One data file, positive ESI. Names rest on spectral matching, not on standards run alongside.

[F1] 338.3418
strong (>30%): 57.0704 [C4H9+] 69.0703 [C5H9+] 81.0701 [C6H9+] 83.0857 [C6H11+] 95.0857 [C7H11+] 97.1014 [C7H13+] 303.3056 [C22H39+] 321.3147 [C22H41O+] 338.3421 [C22H44NO+ precursor]
medium (5-30%): 71.0859 [C5H11+] 109.1013 [C8H13+] 111.1169 [C8H15+] 121.1014 [C9H13+] 135.1169 [C10H15+]
ID: [M+H]+ of FA 22:1 amide, C22H43NO; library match, given at the level the spectrum supports. The chain is known only by its carbons and double bonds. RT = 12.9 min

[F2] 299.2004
strong (>30%): 299.2009 [C20H27O2+ precursor]
medium (5-30%): 81.0337 [C5H5O+] 95.0494 [C6H7O+] 131.0856 [C10H11+] 145.1011 [C11H13+] 187.1484 [C14H19+] 281.1898 [C20H25O+]
weak (<5%): 93.0698 [C7H9+] 95.0857 [C7H11+] 149.0962 [C10H13O+] 181.1009 [C14H13+] 197.1317 199.1478 [C15H19+] 253.1961 [C19H25+]
ID: Composition C20H27O2+; not identified further. RT = 11.2 min

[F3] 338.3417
strong (>30%): 69.0702 [C5H9+] 97.1012 [C7H13+] 256.2635 [C16H34NO+] 338.3423 [C22H44NO+ precursor]
medium (5-30%): 55.0550 [C4H7+] 57.0703 [C4H9+] 67.0548 [C5H7+] 81.0704 [C6H9+] 83.0859 [C6H11+] 95.0861 [C7H11+] 100.0760 [C5H10NO+] 135.1172 [C10H15+] 303.3059 [C22H39+] 321.3158 [C22H41O+]
ID: Composition C22H44NO+; not identified further. Possibly formed in the source. RT = 12.7 min

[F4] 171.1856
strong (>30%): 100.1121 [C6H14N+] 142.1466
medium (5-30%): 72.0811 [C4H10N+] 84.0446 86.0966 [C5H12N+] 113.1075 [C6H13N2+] 130.0500 171.1856 [C10H23N2+ precursor]
ID: Likely formula C10H22N2 ([M+H]+, ion C10H23N2+). RT = 10.7 min.
Chance of each structure for C10H22N2 [M+H]+: N,N,N',N'-tetraethylethene-1,2-diamine, CCN(C=CN(CC)CC)CC, p=17% | not listed, p=83%

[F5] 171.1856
strong (>30%): 100.1121 [C6H14N+] 142.1467
medium (5-30%): 72.0812 [C4H10N+] 84.0446 113.1073 [C6H13N2+] 130.0499 171.1858 [C10H23N2+ precursor]
weak (<5%): 86.0966 [C5H12N+]
ID: Likely formula C10H22N2 ([M+H]+, ion C10H23N2+). RT = 10.8 min.
Chance of each structure for C10H22N2 [M+H]+: N,N,N',N'-tetraethylethene-1,2-diamine, CCN(C=CN(CC)CC)CC, p=17% | not listed, p=83%

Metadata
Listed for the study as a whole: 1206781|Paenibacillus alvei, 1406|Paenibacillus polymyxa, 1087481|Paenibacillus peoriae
Instrument: Q Exactive
Preparation in this study: Cultures in spent coffee grounds extracted with methanol-water; reverse-phase C18 LC-MS/MS on a Q Exactive in positive ion mode.
Material: spent coffee grounds
Treatment: uninoculated control
Method: C18 positive mode Q Exactive
Extract: methanol-water 1:1
Time: 0 days
Project: Paenibacillus in spent coffee grounds
